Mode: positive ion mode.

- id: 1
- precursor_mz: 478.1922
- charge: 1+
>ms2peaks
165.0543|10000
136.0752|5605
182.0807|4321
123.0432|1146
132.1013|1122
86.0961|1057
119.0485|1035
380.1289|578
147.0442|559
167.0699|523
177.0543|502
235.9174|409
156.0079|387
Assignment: Ion formula probably C20H32NO12+. It comes off at 2.7 min.
Peak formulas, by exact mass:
182.0807 C9H12NO3+
177.0543 C10H9O3+
167.0699 C9H11O3+
165.0543 C9H9O3+
147.0442 C9H7O2+
136.0752 C8H10NO+
132.1013 C6H14NO2+
123.0432 C7H7O2+
119.0485 C8H7O+
86.0961 C5H12N+

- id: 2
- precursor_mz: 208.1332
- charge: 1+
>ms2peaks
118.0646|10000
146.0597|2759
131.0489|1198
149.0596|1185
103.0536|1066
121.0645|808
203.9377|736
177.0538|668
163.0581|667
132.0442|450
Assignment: The ion is C12H18NO2+. It comes off at 2.7 min.
Peak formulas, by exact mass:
149.0596 C9H9O2+ (loss of C3H9N)
146.0597 C9H8NO+ (loss of C3H10O)
131.0489 C9H7O+ (loss of C3H11NO)
121.0645 C8H9O+ (loss of C4H9NO)
118.0646 C8H8N+ (loss of C4H10O2)
103.0536 C8H7+

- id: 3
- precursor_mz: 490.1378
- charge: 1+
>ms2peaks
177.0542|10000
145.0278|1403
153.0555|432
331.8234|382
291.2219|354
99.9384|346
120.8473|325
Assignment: Unknown. It comes off at 2.7 min.

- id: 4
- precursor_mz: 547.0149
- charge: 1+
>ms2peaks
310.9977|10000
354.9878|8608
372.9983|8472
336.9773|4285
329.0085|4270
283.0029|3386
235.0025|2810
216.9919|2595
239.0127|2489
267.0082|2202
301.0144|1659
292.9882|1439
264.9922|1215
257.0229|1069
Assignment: No annotation. It comes off at 2.8 min.

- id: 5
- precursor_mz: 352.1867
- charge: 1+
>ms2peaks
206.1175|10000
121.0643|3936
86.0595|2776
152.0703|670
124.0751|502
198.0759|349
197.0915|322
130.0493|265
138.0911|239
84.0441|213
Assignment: Ion C17H26N3O5+, likely [M+H]+ of C17H25N3O5; structure open. Likely class: Carboxylic acids and derivatives. It comes off at 2.8 min.
Possible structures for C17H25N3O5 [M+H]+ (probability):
0.22 NC(CCC(=O)NCCCC(=O)NCCc1ccc(O)cc1)C(=O)O (in silico)
0.78 not listed
Peak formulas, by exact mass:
206.1175 C12H16NO2+
152.0703 C8H10NO2+
124.0751 C7H10NO+
121.0643 C8H9O+
86.0595 C4H8NO+

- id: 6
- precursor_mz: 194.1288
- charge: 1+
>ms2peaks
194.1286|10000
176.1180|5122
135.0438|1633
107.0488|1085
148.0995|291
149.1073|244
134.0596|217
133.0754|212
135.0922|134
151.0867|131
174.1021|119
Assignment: The ion is C10H16N3O+. It comes off at 2.8 min.
Peak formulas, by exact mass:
194.1286 C10H16N3O+ (precursor)
176.1180 C10H14N3+ (loss of H2O)
149.1073 C9H13N2+ (loss of CH3NO)
134.0596 C8H8NO+ (loss of C2H8N2)
133.0754 C8H9N2+ (loss of C2H7NO)
107.0488 C7H7O+ (loss of C3H9N3)

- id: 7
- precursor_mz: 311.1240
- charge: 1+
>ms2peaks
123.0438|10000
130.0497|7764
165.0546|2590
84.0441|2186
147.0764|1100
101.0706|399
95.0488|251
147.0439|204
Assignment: Ion C14H19N2O6+, likely [M+H]+ of C14H18N2O6; structure open. Likely class: Phenylpropanoic acids. It comes off at 2.8 min.
Possible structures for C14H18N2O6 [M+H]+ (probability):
0.14 NC(CCC(=O)NC(CC(=O)O)c1ccc(O)cc1)C(=O)O (in silico)
0.86 not listed
Peak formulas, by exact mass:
165.0546 C9H9O3+
147.0764 C5H11N2O3+
130.0497 C5H8NO3+
123.0438 C7H7O2+
84.0441 C4H6NO+

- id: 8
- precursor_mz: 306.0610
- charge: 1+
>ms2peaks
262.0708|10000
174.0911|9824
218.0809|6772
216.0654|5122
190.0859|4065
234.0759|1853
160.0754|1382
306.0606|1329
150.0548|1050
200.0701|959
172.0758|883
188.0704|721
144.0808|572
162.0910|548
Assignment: Formula only (level 4): ion C14H12NO7+; adduct uncertain. It comes off at 2.8 min.
Peak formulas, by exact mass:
306.0606 C14H12NO7+ (precursor)
262.0708 C13H12NO5+ (loss of CO2)
234.0759 C12H12NO4+ (loss of C2O3)
218.0809 C12H12NO3+ (loss of C2O4)
216.0654 C12H10NO3+ (loss of C2H2O4)
200.0701 C12H10NO2+
190.0859 C11H12NO2+
188.0704 C11H10NO2+
174.0911 C11H12NO+
172.0758 C11H10NO+
160.0754 C10H10NO+
150.0548 C8H8NO2+
144.0808 C10H10N+

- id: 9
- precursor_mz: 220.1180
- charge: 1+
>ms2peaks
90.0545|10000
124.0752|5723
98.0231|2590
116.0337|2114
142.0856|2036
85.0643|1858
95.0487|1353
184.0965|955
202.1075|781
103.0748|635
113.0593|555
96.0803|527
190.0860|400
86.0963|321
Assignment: Ion C9H18NO5+, likely [M+H]+ of C9H17NO5; structure open. It comes off at 3.0 min.
Possible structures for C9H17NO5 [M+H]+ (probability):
0.42 pantothenic acid, CC(C)(CO)C(O)C(=O)NCCC(=O)O
0.58 not listed
Peak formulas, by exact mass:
202.1075 C9H16NO4+ (loss of H2O)
184.0965 C9H14NO3+ (loss of 2 H2O)
142.0856 C7H12NO2+ (loss of C2H6O3)
124.0752 C7H10NO+ (loss of C2H8O4)
116.0337 C4H6NO3+
113.0593 C6H9O2+
103.0748 C5H11O2+
98.0231 C4H4NO2+
96.0803 C6H10N+
95.0487 C6H7O+
90.0545 C3H8NO2+
85.0643 C5H9O+

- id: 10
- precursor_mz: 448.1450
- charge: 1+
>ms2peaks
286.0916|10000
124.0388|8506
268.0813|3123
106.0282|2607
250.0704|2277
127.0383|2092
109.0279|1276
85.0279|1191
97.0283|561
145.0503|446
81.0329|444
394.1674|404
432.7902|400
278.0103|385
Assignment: The ion is C18H26NO12+. It comes off at 3.0 min.
Peak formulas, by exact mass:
286.0916 C12H16NO7+
268.0813 C12H14NO6+
250.0704 C12H12NO5+
127.0383 C6H7O3+
124.0388 C6H6NO2+
109.0279 C6H5O2+
106.0282 C6H4NO+
97.0283 C5H5O2+
85.0279 C4H5O2+
81.0329 C5H5O+

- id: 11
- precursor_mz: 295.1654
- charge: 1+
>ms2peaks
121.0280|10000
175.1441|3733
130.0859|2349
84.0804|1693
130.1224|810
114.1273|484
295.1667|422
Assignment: Ion C15H23N2O4+, likely [M+H]+ of C15H22N2O4; structure open. It comes off at 3.1 min.
Peak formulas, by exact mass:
295.1667 C15H23N2O4+ (precursor)
175.1441 C8H19N2O2+
130.1224 C7H16NO+
130.0859 C6H12NO2+
121.0280 C7H5O2+
114.1273 C7H16N+
84.0804 C5H10N+

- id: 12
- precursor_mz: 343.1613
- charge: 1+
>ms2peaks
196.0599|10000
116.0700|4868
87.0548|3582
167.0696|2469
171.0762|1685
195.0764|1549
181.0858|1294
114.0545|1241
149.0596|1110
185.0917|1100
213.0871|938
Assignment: Ion C14H23N4O6+, likely [M+H]+ of C14H22N4O6; structure open. It comes off at 3.2 min.
Possible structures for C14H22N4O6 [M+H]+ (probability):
0.20 CC(=O)NC(C)C(=O)NC(CC(N)=O)C(=O)N1CCCC1C(=O)O (in silico)
0.80 not listed
Peak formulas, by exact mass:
213.0871 C9H13N2O4+
196.0599 C9H10NO4+
195.0764 C9H11N2O3+
185.0917 C8H13N2O3+
181.0858 C10H13O3+
171.0762 C7H11N2O3+
167.0696 C9H11O3+
149.0596 C9H9O2+
116.0700 C5H10NO2+
114.0545 C5H8NO2+
87.0548 C3H7N2O+

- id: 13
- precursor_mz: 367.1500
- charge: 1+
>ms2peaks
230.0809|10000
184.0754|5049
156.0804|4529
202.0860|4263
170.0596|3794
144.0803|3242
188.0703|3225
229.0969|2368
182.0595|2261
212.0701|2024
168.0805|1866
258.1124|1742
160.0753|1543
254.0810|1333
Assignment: [M+H]+ of C17H22N2O7. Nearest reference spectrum 1-beta-D-Glucopyranosyl-L-tryptophan, NC(Cc1cn(C2OC(CO)C(O)C(O)C2O)c2ccccc12)C(=O)O; the fit is partial, so an isomer is as likely. (Nucleosides, nucleotides, and analogues > Nucleoside and nucleotide analogues). It comes off at 3.3 min.
Peak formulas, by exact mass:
258.1124 C15H16NO3+
230.0809 C13H12NO3+
229.0969 C13H13N2O2+
202.0860 C12H12NO2+
188.0703 C11H10NO2+
184.0754 C12H10NO+
182.0595 C12H8NO+
170.0596 C11H8NO+
168.0805 C12H10N+
160.0753 C10H10NO+
156.0804 C11H10N+
144.0803 C10H10N+

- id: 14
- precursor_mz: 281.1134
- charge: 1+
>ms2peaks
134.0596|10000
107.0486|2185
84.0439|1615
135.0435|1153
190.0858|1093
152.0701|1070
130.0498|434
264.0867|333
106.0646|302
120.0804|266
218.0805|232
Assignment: Ion C13H17N2O5+, likely [M+H]+ of C13H16N2O5; structure open. Likely class: Carboxylic acids and derivatives. It comes off at 3.4 min.
Possible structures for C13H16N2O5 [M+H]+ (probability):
0.20 NC(CCC(=O)NCc1ccc(C(=O)O)cc1)C(=O)O
0.13 NC(CCC(=O)NCC(=O)c1ccc(O)cc1)C(=O)O (in silico)
0.04 2-[[4-(aminomethyl)benzoyl]amino]pentanedioic acid, NCc1ccc(C(=O)NC(CCC(=O)O)C(=O)O)cc1
0.63 not listed
Peak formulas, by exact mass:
190.0858 C11H12NO2+ (loss of C2H5NO3)
152.0701 C8H10NO2+
135.0435 C8H7O2+
134.0596 C8H8NO+
130.0498 C5H8NO3+
107.0486 C7H7O+
84.0439 C4H6NO+

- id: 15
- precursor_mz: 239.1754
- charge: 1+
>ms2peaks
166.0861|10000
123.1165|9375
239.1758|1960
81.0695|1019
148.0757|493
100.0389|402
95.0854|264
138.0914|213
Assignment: Ion C13H23N2O2+, likely [M+H]+ of C13H22N2O2; structure open. It comes off at 3.5 min.
Possible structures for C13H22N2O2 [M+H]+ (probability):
0.49 1-(2,2,6,6-tetramethylpiperidin-4-yl)pyrrolidine-2,5-dione, CC1(C)CC(N2C(=O)CCC2=O)CC(C)(C)N1
0.12 1-(2,2,6,6-tetramethylpiperidin-4-yl)pyrrolidine-2,4-dione, CC1(C)CC(N2CC(=O)CC2=O)CC(C)(C)N1
0.04 3-(2,2,6,6-tetramethylpiperidin-4-yl)pyrrolidine-2,5-dione, CC1(C)CC(C2CC(=O)NC2=O)CC(C)(C)N1
0.35 not listed
Peak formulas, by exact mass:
239.1758 C13H23N2O2+ (precursor)
166.0861 C9H12NO2+ (loss of C4H11N)
123.1165 C9H15+
100.0389 C4H6NO2+
81.0695 C6H9+

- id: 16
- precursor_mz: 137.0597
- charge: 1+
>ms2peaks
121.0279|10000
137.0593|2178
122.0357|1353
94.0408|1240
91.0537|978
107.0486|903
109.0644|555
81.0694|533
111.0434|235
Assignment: Ion C8H9O2+, likely [M+H]+ of C8H8O2; structure open. It comes off at 3.6 min.
Possible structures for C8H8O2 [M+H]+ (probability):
0.14 4-Hydroxyphenylacetaldehyde, O=CCc1ccc(O)cc1
0.03 2'-Hydroxyacetophenone, CC(=O)c1ccccc1O
0.03 2-Methoxybenzaldehyde, COc1ccccc1C=O
0.80 not listed
Peak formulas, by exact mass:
137.0593 C8H9O2+ (precursor)
122.0357 C7H6O2+•
121.0279 C7H5O2+ (loss of CH4)
109.0644 C7H9O+ (loss of CO)
107.0486 C7H7O+ (loss of CH2O)
94.0408 C6H6O+•
91.0537 C7H7+ (loss of CH2O2)
81.0694 C6H9+ (loss of C2O2)

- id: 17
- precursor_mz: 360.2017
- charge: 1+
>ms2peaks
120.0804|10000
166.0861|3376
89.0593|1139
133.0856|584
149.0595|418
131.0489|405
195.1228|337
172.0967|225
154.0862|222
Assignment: Precursor ion composition C17H30NO7+; no structure assigned. It comes off at 3.6 min.
Peak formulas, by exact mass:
166.0861 C9H12NO2+
149.0595 C9H9O2+
133.0856 C6H13O3+
131.0489 C9H7O+
89.0593 C4H9O2+

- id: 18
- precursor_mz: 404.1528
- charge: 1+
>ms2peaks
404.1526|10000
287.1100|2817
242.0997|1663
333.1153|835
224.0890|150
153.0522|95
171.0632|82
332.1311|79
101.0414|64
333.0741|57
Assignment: Ion C15H27NNaO10+, likely [M+Na]+ of C15H27NO10; structure open. It comes off at 3.6 min.
Possible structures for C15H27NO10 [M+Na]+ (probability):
0.19 CC(C)(COC1OC(CO)C(O)C(O)C1O)C(O)C(=O)NCCC(=O)O
0.81 not listed
Peak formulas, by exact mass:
404.1526 C15H27NNaO10+ (precursor)
333.1153 C12H22NaO9+ (loss of C3H5NO)
287.1100 C11H20NaO7+
242.0997 C9H17NNaO5+
224.0890 C9H15NNaO4+

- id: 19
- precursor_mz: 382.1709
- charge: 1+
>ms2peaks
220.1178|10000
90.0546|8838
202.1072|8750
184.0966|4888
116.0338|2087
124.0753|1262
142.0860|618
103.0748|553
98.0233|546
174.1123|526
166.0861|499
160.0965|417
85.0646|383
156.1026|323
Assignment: The ion is C15H28NO10+. Likely class: Fatty Acyls. It comes off at 3.6 min.
Peak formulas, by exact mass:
220.1178 C9H18NO5+
202.1072 C9H16NO4+
184.0966 C9H14NO3+
174.1123 C8H16NO3+
166.0861 C9H12NO2+
160.0965 C7H14NO3+
142.0860 C7H12NO2+
124.0753 C7H10NO+
116.0338 C4H6NO3+
103.0748 C5H11O2+
98.0233 C4H4NO2+
90.0546 C3H8NO2+

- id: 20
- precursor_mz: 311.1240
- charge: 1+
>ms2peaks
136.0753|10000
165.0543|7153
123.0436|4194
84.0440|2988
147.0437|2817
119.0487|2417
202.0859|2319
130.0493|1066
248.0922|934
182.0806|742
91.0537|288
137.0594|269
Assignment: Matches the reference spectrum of Glutamyltyrosine. Formula C14H18N2O6, ion [M+H]+, structure NC(CCC(=O)NC(Cc1ccc(O)cc1)C(=O)O)C(=O)O. Compound class: Carboxylic acids and derivatives. It comes off at 3.7 min.
Peak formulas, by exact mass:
202.0859 C12H12NO2+
182.0806 C9H12NO3+ (piece *NC(Cc1ccc(O)cc1)C(=O)O)
165.0543 C9H9O3+ (piece *C(Cc1ccc(O)cc1)C(=O)O)
147.0437 C9H7O2+
136.0753 C8H10NO+ tyrosine immonium
130.0493 C5H8NO3+ (piece *C(=O)CCC(N)C(=O)O)
123.0436 C7H7O2+
119.0487 C8H7O+
91.0537 C7H7+ benzyl/tropylium
84.0440 C4H6NO+

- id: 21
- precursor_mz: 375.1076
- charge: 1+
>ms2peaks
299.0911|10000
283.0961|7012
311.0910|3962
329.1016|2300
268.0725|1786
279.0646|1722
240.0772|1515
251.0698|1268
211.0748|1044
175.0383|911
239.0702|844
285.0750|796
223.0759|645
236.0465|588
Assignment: Ion C19H19O8+, likely [M+H]+ of C19H18O8; structure open. It comes off at 3.7 min.
Possible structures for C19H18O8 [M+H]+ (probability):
0.16 COc1cc(C2Oc3c(OC)cc(C(=O)C(=O)O)cc3C2CO)ccc1O (in silico)
0.84 not listed
Peak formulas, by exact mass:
329.1016 C18H17O6+ (loss of CH2O2)
311.0910 C18H15O5+ (loss of CH2O2 + H2O)
299.0911 C17H15O5+ (loss of C2H4O3)
285.0750 C16H13O5+ (loss of C3H6O3)
283.0961 C17H15O4+ (loss of C2H4O4)
279.0646 C17H11O4+ (loss of C2H8O4)
268.0725 C16H12O4+•
251.0698 C16H11O3+
240.0772 C15H12O3+•
239.0702 C15H11O3+
211.0748 C14H11O2+
175.0383 C10H7O3+

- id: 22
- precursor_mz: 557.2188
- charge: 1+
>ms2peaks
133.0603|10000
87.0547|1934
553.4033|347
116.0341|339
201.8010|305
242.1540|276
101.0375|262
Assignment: Unknown. It comes off at 3.7 min.

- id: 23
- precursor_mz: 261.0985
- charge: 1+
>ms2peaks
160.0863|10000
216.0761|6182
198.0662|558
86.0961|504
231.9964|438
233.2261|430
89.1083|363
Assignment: Ion C12H13N4O3+, likely [M+H]+ of C12H12N4O3; structure open. It comes off at 3.8 min.
Peak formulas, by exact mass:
216.0761 C11H10N3O2+ (loss of CH3NO)
198.0662 C11H8N3O+ (loss of CH5NO2)
160.0863 C9H10N3+

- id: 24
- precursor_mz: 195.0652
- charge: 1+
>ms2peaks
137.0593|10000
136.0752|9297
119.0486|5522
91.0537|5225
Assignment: The ion is C10H11O4+. It comes off at 4.0 min.
Peak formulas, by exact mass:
137.0593 C8H9O2+ (loss of C2H2O2)
119.0486 C8H7O+ (loss of C2H4O3)
91.0537 C7H7+

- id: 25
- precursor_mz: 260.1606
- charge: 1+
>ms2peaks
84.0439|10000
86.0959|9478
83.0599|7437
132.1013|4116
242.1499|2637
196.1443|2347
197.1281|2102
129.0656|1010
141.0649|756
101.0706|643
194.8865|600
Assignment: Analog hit: gamma-Glutamylleucine | CC(C)CC(NC(=O)CCC(N)C(=O)O)C(=O)O | [M+H]+ | delta -0.9840 | +HN -O. Formula C11H21N3O4, [M+H]+. The scaffold is a hypothesis. It comes off at 4.1 min.
Peak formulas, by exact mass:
197.1281 C10H17N2O2+ (loss of CH5NO2)
196.1443 C10H18N3O+ (loss of CH2O2 + H2O)
141.0649 C6H9N2O2+
132.1013 C6H14NO2+
129.0656 C5H9N2O2+
86.0959 C5H12N+
84.0439 C4H6NO+
83.0599 C4H7N2+

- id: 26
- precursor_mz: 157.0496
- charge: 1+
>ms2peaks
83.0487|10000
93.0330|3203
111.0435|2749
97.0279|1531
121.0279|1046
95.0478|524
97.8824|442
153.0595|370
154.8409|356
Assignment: The ion is C7H9O4+. It comes off at 4.1 min.
Peak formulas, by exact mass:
121.0279 C7H5O2+ (loss of 2 H2O)
111.0435 C6H7O2+ (loss of CH2O2)
97.0279 C5H5O2+ (loss of C2H4O2)
95.0478 C6H7O+ (loss of CH2O3)
93.0330 C6H5O+ (loss of CH2O2 + H2O)
83.0487 C5H7O+ (loss of C2H2O3)

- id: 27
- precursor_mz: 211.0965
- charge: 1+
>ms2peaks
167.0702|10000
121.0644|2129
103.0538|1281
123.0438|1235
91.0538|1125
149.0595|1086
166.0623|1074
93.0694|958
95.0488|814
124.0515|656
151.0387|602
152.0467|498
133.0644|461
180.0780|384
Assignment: Ion C11H15O4+, likely [M+H]+ of C11H14O4; structure open. It comes off at 4.1 min.
Possible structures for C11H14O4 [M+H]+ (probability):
0.16 3-(4-hydroxy-3,5-dimethoxyphenyl)propanal, COc1cc(CCC=O)cc(OC)c1O
0.84 not listed
Peak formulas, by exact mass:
167.0702 C9H11O3+ (loss of C2H4O)
166.0623 C9H10O3+•
151.0387 C8H7O3+ (loss of C3H8O)
149.0595 C9H9O2+ (loss of C2H6O2)
133.0644 C9H9O+ (loss of C2H6O3)
123.0438 C7H7O2+ (loss of C4H8O2)
121.0644 C8H9O+ (loss of C3H6O3)
103.0538 C8H7+
95.0488 C6H7O+
93.0694 C7H9+
91.0538 C7H7+

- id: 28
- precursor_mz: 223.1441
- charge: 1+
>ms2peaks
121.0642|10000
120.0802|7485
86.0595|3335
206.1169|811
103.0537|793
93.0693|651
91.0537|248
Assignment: The ion is C12H19N2O2+. It comes off at 4.1 min.
Peak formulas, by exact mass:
206.1169 C12H16NO2+ (loss of NH3)
121.0642 C8H9O+
120.0802 C8H10N+
103.0537 C8H7+
93.0693 C7H9+
86.0595 C4H8NO+

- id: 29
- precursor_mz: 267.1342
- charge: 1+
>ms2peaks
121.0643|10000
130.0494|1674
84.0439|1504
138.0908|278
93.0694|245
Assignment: Ion C13H19N2O4+, likely [M+H]+ of C13H18N2O4; structure open. Likely class: Carboxylic acids and derivatives. It comes off at 4.5 min.
Possible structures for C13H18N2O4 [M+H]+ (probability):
0.56 gamma-glutamyltyramine, NC(CCC(=O)NCCc1ccc(O)cc1)C(=O)O
0.44 not listed
Peak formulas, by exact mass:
130.0494 C5H8NO3+
121.0643 C8H9O+
84.0439 C4H6NO+

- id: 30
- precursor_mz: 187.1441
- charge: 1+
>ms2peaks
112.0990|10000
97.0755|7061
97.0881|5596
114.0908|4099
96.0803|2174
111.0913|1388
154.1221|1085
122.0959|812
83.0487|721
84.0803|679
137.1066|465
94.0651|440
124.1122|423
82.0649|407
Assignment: Ion C9H19N2O2+, likely [M+H]+ of C9H18N2O2; structure open. It comes off at 4.5 min.
Peak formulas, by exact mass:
137.1066 C8H13N2+ (loss of CH6O2)
124.1122 C8H14N+ (loss of CH5NO2)
122.0959 C8H12N+ (loss of CH7NO2)
114.0908 C6H12NO+ (loss of C3H7NO)
111.0913 C6H11N2+ (loss of C3H8O2)
97.0755 C5H9N2+ (loss of C4H10O2)
96.0803 C6H10N+ (loss of C3H9NO2)
94.0651 C6H8N+ (loss of C3H11NO2)
84.0803 C5H10N+
83.0487 C5H7O+
82.0649 C5H8N+

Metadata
Organism or sample type: Sorghum bicolor
MS platform: Orbitrap Fusion
Preparation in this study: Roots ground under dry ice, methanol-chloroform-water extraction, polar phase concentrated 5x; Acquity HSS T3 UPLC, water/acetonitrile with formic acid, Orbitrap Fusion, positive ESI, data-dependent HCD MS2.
Strain: accession PI29
Material: root
Method: HSS T3 reversed-phase LC, positive ESI, Orbitrap Fusion
Study: Sorghum Root Metabolomics
Accession: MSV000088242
